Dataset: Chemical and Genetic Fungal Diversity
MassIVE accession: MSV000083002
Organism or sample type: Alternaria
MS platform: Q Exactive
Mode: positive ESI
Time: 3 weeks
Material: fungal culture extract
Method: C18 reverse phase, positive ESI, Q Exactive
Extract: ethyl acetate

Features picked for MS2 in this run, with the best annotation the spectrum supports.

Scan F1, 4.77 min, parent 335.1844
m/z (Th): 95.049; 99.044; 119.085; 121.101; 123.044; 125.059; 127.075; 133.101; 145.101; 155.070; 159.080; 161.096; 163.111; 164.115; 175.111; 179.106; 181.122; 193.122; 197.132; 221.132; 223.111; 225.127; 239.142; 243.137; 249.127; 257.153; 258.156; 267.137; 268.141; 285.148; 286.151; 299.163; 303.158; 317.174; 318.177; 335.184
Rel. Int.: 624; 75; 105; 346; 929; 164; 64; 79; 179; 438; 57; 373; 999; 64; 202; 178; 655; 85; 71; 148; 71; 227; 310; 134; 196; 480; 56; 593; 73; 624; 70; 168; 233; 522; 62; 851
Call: Composition C19H27O5+; not identified further.
Peaks: m/z 335.184 C19H27O5+ (precursor); m/z 317.174 C19H25O4+ (loss of H2O); m/z 303.158 C18H23O4+ (loss of CH4O); m/z 299.163 C19H23O3+ (loss of 2 H2O); m/z 285.148 C18H21O3+ (loss of CH6O2); m/z 267.137 C18H19O2+ (loss of CH8O3); m/z 257.153 C17H21O2+ (loss of C2H6O3); m/z 249.127 C18H17O+ (loss of CH10O4); m/z 243.137 C16H19O2+ (loss of C3H8O3); m/z 239.142 C17H19O+ (loss of C2H8O4); m/z 225.127 C16H17O+; m/z 223.111 C16H15O+; m/z 221.132 C17H17+; m/z 197.132 C15H17+; m/z 193.122 C12H17O2+; m/z 181.122 C11H17O2+; m/z 179.106 C11H15O2+; m/z 175.111 C12H15O+; m/z 163.111 C11H15O+; m/z 161.096 C11H13O+; m/z 159.080 C11H11O+; m/z 155.070 C8H11O3+; m/z 145.101 C11H13+; m/z 127.075 C7H11O2+; m/z 125.059 C7H9O2+; m/z 123.044 C7H7O2+; m/z 119.085 C9H11+; m/z 99.044 C5H7O2+; m/z 95.049 C6H7O+

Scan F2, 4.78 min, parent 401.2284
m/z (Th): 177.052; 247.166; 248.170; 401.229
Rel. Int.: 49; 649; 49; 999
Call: C22H34NaO5+; most likely C22H34O5 as [M+Na]+. No structure assigned.
Peaks: m/z 401.229 C22H34NaO5+ (precursor); m/z 247.166 C14H24NaO2+; m/z 177.052 C8H10NaO3+
Chance of each structure for C22H34O5 [M+Na]+: Tricycloalternarene 7b, COC1CCC2=C(CC3C(C(C)CCC(O)C(C)(C)O)=CCC3(C)O2)C1=O 0.09; Tricycloalternarene 7a, COC1CCC(=O)C2=C1OC1(C)CC=C(C(C)CCC(O)C(C)(C)O)C1C2 0.07; none of these 0.84

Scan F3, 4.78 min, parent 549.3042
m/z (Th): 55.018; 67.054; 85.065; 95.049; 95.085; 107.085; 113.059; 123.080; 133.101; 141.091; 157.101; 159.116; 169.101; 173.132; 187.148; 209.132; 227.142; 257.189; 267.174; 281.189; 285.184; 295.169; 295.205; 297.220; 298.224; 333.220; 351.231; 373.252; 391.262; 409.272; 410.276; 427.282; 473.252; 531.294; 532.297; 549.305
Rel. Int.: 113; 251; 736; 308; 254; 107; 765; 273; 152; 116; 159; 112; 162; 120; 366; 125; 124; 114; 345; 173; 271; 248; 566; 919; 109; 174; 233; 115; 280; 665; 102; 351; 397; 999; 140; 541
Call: Composition C30H45O9+; not identified further.
Peaks: m/z 549.305 C30H45O9+ (precursor); m/z 531.294 C30H43O8+ (loss of H2O); m/z 473.252 C27H37O7+ (loss of C3H8O2); m/z 427.282 C27H39O4+; m/z 409.272 C27H37O3+; m/z 391.262 C27H35O2+; m/z 373.252 C27H33O+; m/z 351.231 C24H31O2+; m/z 297.220 C21H29O+; m/z 295.205 C21H27O+; m/z 295.169 C20H23O2+; m/z 285.184 C19H25O2+; m/z 281.189 C20H25O+; m/z 267.174 C19H23O+; m/z 257.189 C18H25O+; m/z 227.142 C16H19O+; m/z 209.132 C16H17+; m/z 187.148 C14H19+; m/z 173.132 C13H17+; m/z 169.101 C13H13+; m/z 159.116 C12H15+; m/z 157.101 C12H13+; m/z 141.091 C8H13O2+; m/z 123.080 C8H11O+; m/z 113.059 C6H9O2+; m/z 107.085 C8H11+; m/z 95.085 C7H11+; m/z 95.049 C6H7O+; m/z 85.065 C5H9O+; m/z 67.054 C5H7+; m/z 55.018 C3H3O+

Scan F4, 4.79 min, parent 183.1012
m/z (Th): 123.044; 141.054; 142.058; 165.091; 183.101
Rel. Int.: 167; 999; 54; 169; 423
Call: C10H15O3+; most likely C10H14O3 as [M+H]+. No structure assigned.
Peaks: m/z 183.101 C10H15O3+ (precursor); m/z 165.091 C10H13O2+ (loss of H2O); m/z 141.054 C7H9O3+ (loss of C3H6); m/z 123.044 C7H7O2+ (loss of C3H8O)
Chance of each structure for C10H14O3 [M+H]+: CC1CCC2=C(CC(O)CC2=O)O1 (in silico) 0.06; CC1CCC2=C(O1)C(O)CCC2=O (in silico) 0.06; CC(C)C1CC2=C(OCCO2)C1=O 0.03; Phomopone A, CC1CCC2=C(CCC(O)C2=O)O1 0.03; CC1CC(O)C2=C(CCCC2=O)O1 (in silico) 0.03; none of these 0.79

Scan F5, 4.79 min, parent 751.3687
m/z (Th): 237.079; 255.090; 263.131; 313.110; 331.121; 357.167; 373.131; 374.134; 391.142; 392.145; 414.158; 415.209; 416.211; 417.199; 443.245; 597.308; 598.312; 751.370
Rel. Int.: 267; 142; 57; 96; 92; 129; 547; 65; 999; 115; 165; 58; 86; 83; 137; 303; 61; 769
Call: Unassigned.

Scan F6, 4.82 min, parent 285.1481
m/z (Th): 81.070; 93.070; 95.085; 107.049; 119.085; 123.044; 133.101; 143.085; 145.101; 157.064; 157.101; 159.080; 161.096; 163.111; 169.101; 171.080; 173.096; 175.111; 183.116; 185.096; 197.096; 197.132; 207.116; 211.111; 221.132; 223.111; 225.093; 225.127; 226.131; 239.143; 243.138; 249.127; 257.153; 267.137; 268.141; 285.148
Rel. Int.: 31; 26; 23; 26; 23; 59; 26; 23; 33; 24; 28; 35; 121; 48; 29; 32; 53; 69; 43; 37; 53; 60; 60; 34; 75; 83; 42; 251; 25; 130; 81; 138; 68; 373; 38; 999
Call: Composition C18H21O3+; not identified further.
Peaks: m/z 285.148 C18H21O3+ (precursor); m/z 267.137 C18H19O2+ (loss of H2O); m/z 257.153 C17H21O2+ (loss of CO); m/z 249.127 C18H17O+ (loss of 2 H2O); m/z 243.138 C16H19O2+ (loss of C2H2O); m/z 239.143 C17H19O+ (loss of CH2O2); m/z 225.127 C16H17O+ (loss of C2H4O2); m/z 223.111 C16H15O+ (loss of C2H6O2); m/z 221.132 C17H17+ (loss of CH2O2 + H2O); m/z 211.111 C15H15O+ (loss of C3H6O2); m/z 207.116 C16H15+ (loss of C2H6O3); m/z 197.132 C15H17+ (loss of C3H4O3); m/z 197.096 C14H13O+ (loss of C4H8O2); m/z 185.096 C13H13O+; m/z 183.116 C14H15+; m/z 175.111 C12H15O+; m/z 173.096 C12H13O+; m/z 171.080 C12H11O+; m/z 169.101 C13H13+; m/z 163.111 C11H15O+; m/z 161.096 C11H13O+; m/z 159.080 C11H11O+; m/z 157.101 C12H13+; m/z 157.064 C11H9O+; m/z 145.101 C11H13+; m/z 143.085 C11H11+; m/z 123.044 C7H7O2+; m/z 119.085 C9H11+; m/z 107.049 C7H7O+; m/z 95.085 C7H11+; m/z 93.070 C7H9+; m/z 81.070 C6H9+

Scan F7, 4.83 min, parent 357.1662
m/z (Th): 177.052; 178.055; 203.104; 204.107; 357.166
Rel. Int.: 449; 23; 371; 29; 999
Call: C19H26NaO5+; most likely C19H26O5 as [M+Na]+. No structure assigned.
Peaks: m/z 357.166 C19H26NaO5+ (precursor); m/z 203.104 C11H16NaO2+; m/z 177.052 C8H10NaO3+

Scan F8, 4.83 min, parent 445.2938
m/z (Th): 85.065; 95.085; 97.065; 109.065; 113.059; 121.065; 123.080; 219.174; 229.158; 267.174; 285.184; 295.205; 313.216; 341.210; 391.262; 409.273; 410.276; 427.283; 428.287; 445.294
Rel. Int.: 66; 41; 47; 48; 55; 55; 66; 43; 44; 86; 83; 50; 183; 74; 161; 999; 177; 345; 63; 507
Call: Composition C27H41O5+; not identified further.
Peaks: m/z 445.294 C27H41O5+ (precursor); m/z 427.283 C27H39O4+ (loss of H2O); m/z 409.273 C27H37O3+ (loss of 2 H2O); m/z 391.262 C27H35O2+ (loss of 3 H2O); m/z 341.210 C22H29O3+; m/z 313.216 C21H29O2+; m/z 295.205 C21H27O+; m/z 285.184 C19H25O2+; m/z 267.174 C19H23O+; m/z 229.158 C16H21O+; m/z 219.174 C15H23O+; m/z 123.080 C8H11O+; m/z 121.065 C8H9O+; m/z 113.059 C6H9O2+; m/z 109.065 C7H9O+; m/z 97.065 C6H9O+; m/z 95.085 C7H11+; m/z 85.065 C5H9O+

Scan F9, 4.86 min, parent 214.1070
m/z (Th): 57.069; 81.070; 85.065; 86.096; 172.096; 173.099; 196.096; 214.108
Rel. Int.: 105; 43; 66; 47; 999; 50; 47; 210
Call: Composition C10H16NO4+; not identified further.
Peaks: m/z 214.108 C10H16NO4+ (precursor); m/z 196.096 C10H14NO3+ (loss of H2O); m/z 172.096 C8H14NO3+ (loss of C2H2O); m/z 86.096 C5H12N+; m/z 85.065 C5H9O+; m/z 81.070 C6H9+; m/z 57.069 C4H9+

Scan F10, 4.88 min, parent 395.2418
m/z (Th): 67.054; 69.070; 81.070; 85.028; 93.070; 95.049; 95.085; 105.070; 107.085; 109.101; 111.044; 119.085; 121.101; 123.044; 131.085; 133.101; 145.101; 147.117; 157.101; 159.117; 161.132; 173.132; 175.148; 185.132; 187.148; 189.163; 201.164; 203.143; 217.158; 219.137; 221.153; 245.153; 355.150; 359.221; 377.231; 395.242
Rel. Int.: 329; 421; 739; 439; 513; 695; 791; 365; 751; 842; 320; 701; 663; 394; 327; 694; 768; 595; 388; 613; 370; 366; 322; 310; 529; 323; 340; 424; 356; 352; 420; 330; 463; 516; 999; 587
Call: Composition C22H35O6+; not identified further.
Peaks: m/z 395.242 C22H35O6+ (precursor); m/z 377.231 C22H33O5+ (loss of H2O); m/z 359.221 C22H31O4+ (loss of 2 H2O); m/z 245.153 C16H21O2+; m/z 221.153 C14H21O2+; m/z 219.137 C14H19O2+; m/z 217.158 C15H21O+; m/z 203.143 C14H19O+; m/z 201.164 C15H21+; m/z 189.163 C14H21+; m/z 187.148 C14H19+; m/z 185.132 C14H17+; m/z 175.148 C13H19+; m/z 173.132 C13H17+; m/z 161.132 C12H17+; m/z 159.117 C12H15+; m/z 157.101 C12H13+; m/z 145.101 C11H13+; m/z 131.085 C10H11+; m/z 123.044 C7H7O2+; m/z 119.085 C9H11+; m/z 111.044 C6H7O2+; m/z 109.101 C8H13+; m/z 107.085 C8H11+; m/z 105.070 C8H9+; m/z 95.085 C7H11+; m/z 95.049 C6H7O+; m/z 93.070 C7H9+; m/z 85.028 C4H5O2+; m/z 81.070 C6H9+; m/z 69.070 C5H9+; m/z 67.054 C5H7+

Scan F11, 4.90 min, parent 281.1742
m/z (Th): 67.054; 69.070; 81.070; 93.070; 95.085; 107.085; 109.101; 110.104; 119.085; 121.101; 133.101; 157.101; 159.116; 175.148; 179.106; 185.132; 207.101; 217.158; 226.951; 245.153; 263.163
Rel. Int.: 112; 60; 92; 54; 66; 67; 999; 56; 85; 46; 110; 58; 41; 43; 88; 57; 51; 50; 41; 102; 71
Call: Composition C16H25O4+; not identified further.
Peaks: m/z 263.163 C16H23O3+ (loss of H2O); m/z 245.153 C16H21O2+ (loss of 2 H2O); m/z 217.158 C15H21O+ (loss of CH2O2 + H2O); m/z 207.101 C12H15O3+ (loss of C4H10O); m/z 185.132 C14H17+ (loss of C2H8O4); m/z 179.106 C11H15O2+; m/z 175.148 C13H19+; m/z 159.116 C12H15+; m/z 119.085 C9H11+; m/z 109.101 C8H13+; m/z 107.085 C8H11+; m/z 95.085 C7H11+; m/z 93.070 C7H9+; m/z 81.070 C6H9+; m/z 69.070 C5H9+; m/z 67.054 C5H7+

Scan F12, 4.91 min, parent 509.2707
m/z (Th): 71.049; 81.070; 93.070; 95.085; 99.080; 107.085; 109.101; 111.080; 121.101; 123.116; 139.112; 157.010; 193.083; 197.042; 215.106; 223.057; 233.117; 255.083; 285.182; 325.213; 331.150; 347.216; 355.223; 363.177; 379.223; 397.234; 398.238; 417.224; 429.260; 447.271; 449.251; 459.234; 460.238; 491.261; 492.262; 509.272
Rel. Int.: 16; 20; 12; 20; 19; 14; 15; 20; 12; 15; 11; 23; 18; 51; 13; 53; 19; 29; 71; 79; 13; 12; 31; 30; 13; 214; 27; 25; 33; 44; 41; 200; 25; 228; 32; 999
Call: C25H42NaO9+; most likely C25H42O9 as [M+Na]+. No structure assigned.
Peaks: m/z 509.272 C25H42NaO9+ (precursor); m/z 491.261 C25H40NaO8+ (loss of H2O); m/z 449.251 C23H38NaO7+ (loss of C2H4O2); m/z 447.271 C24H40NaO6+ (loss of CH2O3); m/z 429.260 C24H38NaO5+ (loss of CH4O4); m/z 417.224 C22H34NaO6+ (loss of C3H8O3); m/z 363.177 C18H28NaO6+; m/z 355.223 C21H32NaO3+; m/z 331.150 C17H24NaO5+; m/z 325.213 C20H30NaO2+; m/z 285.182 C17H26NaO2+; m/z 255.083 C10H16NaO6+; m/z 233.117 C14H17O3+; m/z 223.057 C9H12NaO5+; m/z 215.106 C14H15O2+; m/z 197.042 C7H10NaO5+; m/z 193.083 C9H14NaO3+; m/z 157.010 C4H6NaO5+; m/z 139.112 C9H15O+; m/z 123.116 C9H15+; m/z 111.080 C7H11O+; m/z 109.101 C8H13+; m/z 107.085 C8H11+; m/z 99.080 C6H11O+; m/z 95.085 C7H11+; m/z 93.070 C7H9+; m/z 81.070 C6H9+; m/z 71.049 C4H7O+
